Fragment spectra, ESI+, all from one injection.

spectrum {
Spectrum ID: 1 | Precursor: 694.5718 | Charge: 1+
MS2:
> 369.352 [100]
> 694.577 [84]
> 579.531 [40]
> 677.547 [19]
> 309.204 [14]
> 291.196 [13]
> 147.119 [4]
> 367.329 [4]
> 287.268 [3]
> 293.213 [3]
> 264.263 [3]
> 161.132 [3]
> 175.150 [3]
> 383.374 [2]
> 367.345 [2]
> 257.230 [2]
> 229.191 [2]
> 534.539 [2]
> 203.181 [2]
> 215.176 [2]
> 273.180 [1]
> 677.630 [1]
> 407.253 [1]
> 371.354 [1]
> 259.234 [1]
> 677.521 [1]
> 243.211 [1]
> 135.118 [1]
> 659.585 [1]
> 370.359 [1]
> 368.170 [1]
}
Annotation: Fragment formulas: 677.547 C45H73O4+, 369.352 C27H45+, 309.204 C18H29O4+. Ion C45H76NO4+, likely [M+NH4]+ of C45H72O4; structure open. Class: Steroids and steroid derivatives. Confidence 0.91. RT 509 s.

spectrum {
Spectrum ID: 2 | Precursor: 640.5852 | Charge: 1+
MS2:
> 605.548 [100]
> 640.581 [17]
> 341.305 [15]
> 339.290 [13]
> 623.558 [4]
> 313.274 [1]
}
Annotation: Main product ions: 605.548 C39H73O4+, 341.305 C21H41O3+. Ion C39H78NO5+, likely [M+NH4]+ of C39H74O5; structure open. Class: Glycerolipids. Confidence 1.00. RT 511 s.

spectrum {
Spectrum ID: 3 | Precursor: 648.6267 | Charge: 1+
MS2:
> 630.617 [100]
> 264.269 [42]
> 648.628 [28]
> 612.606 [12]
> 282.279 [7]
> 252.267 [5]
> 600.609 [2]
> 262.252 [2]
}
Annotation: Fragment formulas: 630.617 C42H80NO2+, 264.269 C18H34N+. ceramide; Cer 18:1;O2/24:1; C42H81NO3; [M+H]+. RT 511 s.

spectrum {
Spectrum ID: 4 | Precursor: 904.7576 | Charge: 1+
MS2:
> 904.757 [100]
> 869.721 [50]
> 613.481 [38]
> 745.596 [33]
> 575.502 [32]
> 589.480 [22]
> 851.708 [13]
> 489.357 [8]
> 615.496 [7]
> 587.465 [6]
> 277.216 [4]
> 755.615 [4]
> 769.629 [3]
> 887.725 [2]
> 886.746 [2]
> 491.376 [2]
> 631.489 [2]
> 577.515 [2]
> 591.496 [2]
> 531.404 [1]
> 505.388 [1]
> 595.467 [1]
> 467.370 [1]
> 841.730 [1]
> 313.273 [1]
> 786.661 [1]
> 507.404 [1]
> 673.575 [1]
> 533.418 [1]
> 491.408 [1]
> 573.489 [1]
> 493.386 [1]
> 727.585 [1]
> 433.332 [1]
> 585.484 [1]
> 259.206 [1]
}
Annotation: Peaks explained: 869.721 C55H97O7+, 745.596 C46H81O7+. Ion C55H102NO8+, likely [M+NH4]+ of C55H98O8; structure open. Class: Glycerolipids. Confidence 0.98. RT 512 s.

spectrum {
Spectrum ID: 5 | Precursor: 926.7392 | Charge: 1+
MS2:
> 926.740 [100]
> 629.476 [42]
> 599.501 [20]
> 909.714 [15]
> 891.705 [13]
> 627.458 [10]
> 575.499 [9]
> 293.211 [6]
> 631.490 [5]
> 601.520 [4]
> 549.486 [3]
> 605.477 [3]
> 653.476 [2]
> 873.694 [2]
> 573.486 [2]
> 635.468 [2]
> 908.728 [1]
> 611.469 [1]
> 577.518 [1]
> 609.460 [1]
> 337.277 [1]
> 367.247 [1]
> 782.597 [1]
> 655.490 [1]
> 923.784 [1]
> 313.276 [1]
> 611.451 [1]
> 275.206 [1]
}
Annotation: The ion is C55H101NNaO8+. This ion alone may not settle the call. Confidence 0.96. RT 513 s.

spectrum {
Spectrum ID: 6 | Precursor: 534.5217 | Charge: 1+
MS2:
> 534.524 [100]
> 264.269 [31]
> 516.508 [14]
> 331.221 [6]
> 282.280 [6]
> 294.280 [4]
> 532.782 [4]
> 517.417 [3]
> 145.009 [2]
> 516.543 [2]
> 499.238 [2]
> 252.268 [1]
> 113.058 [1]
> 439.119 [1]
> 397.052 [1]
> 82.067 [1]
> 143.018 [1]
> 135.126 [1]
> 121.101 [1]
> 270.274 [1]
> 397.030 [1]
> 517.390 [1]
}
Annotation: Fragments: 294.280 C19H36NO+, 282.280 C18H36NO+, 264.269 C18H34N+. Lipid: Cer 18:1;O2/17:0 (C35H69NO3, [M+H-H2O]+). RT 513 s.

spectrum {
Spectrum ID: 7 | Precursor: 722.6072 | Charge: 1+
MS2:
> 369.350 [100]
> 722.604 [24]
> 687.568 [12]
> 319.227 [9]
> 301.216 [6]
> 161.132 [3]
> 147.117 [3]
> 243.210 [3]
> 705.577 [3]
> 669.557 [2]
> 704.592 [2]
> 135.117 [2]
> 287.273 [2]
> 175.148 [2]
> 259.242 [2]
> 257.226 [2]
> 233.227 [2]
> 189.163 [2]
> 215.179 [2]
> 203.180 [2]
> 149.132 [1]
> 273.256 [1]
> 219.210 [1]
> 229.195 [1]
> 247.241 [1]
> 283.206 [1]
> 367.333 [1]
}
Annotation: Lipid CE 20:4;O2 (C47H76O4, [M+NH4]+); chains and positions are not fixed. Confidence 0.93. RT 514 s.

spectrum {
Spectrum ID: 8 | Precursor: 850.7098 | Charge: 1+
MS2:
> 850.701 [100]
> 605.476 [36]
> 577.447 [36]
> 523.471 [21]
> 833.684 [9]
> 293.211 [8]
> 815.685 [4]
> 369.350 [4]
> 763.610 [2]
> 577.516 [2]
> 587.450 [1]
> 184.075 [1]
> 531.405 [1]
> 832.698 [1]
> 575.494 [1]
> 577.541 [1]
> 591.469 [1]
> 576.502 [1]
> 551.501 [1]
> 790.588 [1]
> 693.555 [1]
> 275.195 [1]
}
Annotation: Assigned ions: 605.476 C37H65O6+, 577.447 C35H61O6+, 523.471 C33H63O4+. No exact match. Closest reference: TG 50:4;O2 ([M+NH4]+ 876.7287), shifted by -26.0157 (-C2H2). Likely C51H92O8, observed as [M+NH4]+. The scaffold is a hypothesis. RT 515 s.

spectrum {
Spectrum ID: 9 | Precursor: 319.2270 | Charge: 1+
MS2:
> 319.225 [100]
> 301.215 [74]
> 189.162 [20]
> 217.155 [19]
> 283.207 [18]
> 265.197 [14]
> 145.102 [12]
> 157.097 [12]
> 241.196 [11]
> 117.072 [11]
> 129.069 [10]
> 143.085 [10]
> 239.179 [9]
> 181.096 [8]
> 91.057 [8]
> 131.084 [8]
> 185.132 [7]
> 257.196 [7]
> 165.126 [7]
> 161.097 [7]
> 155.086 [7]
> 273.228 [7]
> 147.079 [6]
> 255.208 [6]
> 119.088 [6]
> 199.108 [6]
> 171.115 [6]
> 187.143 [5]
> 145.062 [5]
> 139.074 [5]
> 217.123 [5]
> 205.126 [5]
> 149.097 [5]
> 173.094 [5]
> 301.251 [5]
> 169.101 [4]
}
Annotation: Assigned ions: 301.215 C20H29O2+, 283.207 C20H27O+, 265.197 C20H25+. The ion is C20H31O3+. Confidence 1.00. RT 516 s.

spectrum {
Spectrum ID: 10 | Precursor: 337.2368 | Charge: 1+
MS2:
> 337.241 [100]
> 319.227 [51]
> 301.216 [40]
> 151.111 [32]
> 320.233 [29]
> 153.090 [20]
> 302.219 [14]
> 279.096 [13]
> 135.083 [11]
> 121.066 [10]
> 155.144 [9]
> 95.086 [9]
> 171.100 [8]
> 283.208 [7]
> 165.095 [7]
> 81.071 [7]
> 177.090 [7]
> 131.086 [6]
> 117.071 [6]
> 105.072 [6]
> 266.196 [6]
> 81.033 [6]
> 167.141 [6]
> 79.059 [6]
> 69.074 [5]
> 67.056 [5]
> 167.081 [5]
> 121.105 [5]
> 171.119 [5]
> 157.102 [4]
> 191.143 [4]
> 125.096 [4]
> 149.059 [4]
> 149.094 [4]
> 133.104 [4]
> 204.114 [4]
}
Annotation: Peaks explained: 319.227 C20H31O3+, 301.216 C20H29O2+, 155.144 C10H19O+, 153.090 C9H13O2+, 151.111 C10H15O+, 121.066 C8H9O+. The ion is C20H33O4+. Confidence 1.00. RT 519 s.

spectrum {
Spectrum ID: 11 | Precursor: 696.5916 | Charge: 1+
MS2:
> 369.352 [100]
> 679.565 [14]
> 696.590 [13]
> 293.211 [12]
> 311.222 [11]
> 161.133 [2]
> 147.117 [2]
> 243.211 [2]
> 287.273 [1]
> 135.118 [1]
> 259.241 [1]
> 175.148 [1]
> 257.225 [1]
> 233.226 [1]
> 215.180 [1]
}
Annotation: Fragment formulas: 679.565 C45H75O4+, 369.352 C27H45+. Ion C45H78NO4+, likely [M+NH4]+ of C45H74O4; structure open. Class: Steroids and steroid derivatives. Confidence 0.99. RT 524 s.

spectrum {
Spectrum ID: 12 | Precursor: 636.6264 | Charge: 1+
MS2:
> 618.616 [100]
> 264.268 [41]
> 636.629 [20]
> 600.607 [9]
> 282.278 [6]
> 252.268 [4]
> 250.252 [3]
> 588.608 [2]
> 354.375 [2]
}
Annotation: Peaks explained: 618.616 C41H80NO2+, 600.607 C41H78NO+, 282.278 C18H36NO+, 264.268 C18H34N+. [M+H]+ of Cer 18:1;O2/23:0, C41H81NO3 (rule-based lipid annotation). Double-bond positions are not determined. RT 527 s.

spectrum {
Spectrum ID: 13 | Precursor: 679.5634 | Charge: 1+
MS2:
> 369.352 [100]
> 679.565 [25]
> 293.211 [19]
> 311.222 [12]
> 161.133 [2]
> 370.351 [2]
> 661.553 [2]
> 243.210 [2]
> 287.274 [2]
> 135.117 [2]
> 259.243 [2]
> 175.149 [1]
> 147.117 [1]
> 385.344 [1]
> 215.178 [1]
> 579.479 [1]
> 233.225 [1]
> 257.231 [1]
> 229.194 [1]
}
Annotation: Peaks explained: 369.352 C27H45+, 311.222 C18H31O4+, 293.211 C18H29O3+. The ion is C45H75O4+. Class: Steroids and steroid derivatives. Confidence 0.98. RT 529 s.

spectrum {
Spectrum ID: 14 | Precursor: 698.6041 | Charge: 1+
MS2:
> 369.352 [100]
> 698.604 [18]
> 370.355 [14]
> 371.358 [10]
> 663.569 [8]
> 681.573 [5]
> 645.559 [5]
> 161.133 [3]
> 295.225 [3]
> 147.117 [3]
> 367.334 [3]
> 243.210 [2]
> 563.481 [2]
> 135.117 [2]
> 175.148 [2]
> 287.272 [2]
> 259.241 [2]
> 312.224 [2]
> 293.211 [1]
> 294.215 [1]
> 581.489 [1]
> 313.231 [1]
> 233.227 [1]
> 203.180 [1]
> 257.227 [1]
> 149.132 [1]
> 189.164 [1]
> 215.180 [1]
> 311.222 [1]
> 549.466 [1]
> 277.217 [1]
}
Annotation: Fragments: 663.569 C45H75O3+, 645.559 C45H73O2+, 369.352 C27H45+. Ion C45H80NO4+, likely [M+NH4]+ of C45H76O4; structure open. Class: Steroids and steroid derivatives. Confidence 0.93. RT 529 s.

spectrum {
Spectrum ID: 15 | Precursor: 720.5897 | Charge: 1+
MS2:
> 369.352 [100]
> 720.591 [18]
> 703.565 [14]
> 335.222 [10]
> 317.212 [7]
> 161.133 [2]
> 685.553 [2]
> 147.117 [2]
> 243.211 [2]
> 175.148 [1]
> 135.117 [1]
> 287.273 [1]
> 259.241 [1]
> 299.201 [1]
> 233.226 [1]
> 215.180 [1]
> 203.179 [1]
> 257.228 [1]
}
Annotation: The ion is C45H79NNaO4+. This ion alone may not settle the call. Confidence 0.91. RT 530 s.

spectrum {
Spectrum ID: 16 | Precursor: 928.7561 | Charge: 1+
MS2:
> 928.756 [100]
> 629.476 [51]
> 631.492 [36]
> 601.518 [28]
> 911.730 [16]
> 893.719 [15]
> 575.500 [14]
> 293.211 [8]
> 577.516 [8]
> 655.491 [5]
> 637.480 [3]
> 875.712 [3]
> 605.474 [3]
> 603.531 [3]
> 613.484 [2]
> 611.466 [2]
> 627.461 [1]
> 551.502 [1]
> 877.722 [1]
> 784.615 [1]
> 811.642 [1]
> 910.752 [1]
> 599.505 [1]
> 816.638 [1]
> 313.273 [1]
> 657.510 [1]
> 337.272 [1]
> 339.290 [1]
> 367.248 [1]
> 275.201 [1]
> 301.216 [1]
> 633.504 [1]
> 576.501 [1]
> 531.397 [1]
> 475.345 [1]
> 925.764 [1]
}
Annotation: The ion is C55H103NNaO8+. This ion alone may not settle the call. Confidence 0.97. RT 531 s.

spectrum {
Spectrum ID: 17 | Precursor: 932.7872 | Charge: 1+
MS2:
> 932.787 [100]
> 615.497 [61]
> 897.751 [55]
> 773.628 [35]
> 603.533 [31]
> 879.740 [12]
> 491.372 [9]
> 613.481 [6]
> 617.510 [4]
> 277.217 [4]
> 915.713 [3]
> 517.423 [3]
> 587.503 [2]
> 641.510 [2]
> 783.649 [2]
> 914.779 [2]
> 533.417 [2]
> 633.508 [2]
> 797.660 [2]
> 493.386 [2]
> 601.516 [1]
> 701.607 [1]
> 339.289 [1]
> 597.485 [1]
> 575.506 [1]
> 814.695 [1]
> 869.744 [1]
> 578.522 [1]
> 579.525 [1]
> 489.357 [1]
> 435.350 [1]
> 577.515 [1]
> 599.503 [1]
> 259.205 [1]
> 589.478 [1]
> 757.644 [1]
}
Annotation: Fragment formulas: 897.751 C57H101O7+, 879.740 C57H99O6+, 773.628 C48H85O7+, 615.497 C39H67O5+, 603.533 C39H71O4+, 491.372 C30H51O5+. Best ion formula, uncertain: C57H106NO8+. RT 531 s.

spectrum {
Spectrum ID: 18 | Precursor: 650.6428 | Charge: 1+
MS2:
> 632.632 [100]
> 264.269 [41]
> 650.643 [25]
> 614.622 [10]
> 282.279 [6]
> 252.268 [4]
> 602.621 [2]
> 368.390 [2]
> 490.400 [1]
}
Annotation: Main product ions: 632.632 C42H82NO2+, 614.622 C42H80NO+, 264.269 C18H34N+. [M+H]+ of Cer 18:1;O2/24:0, C42H83NO3 (rule-based lipid annotation). RT 532 s.

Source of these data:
Species: Rattus norvegicus
Treatment: ad libitum feeding
Material: plasma
Time: 52 weeks of diet
Genotype: low capacity runner
Feeding state: Fed
Method: reversed phase LC-QTOF
Data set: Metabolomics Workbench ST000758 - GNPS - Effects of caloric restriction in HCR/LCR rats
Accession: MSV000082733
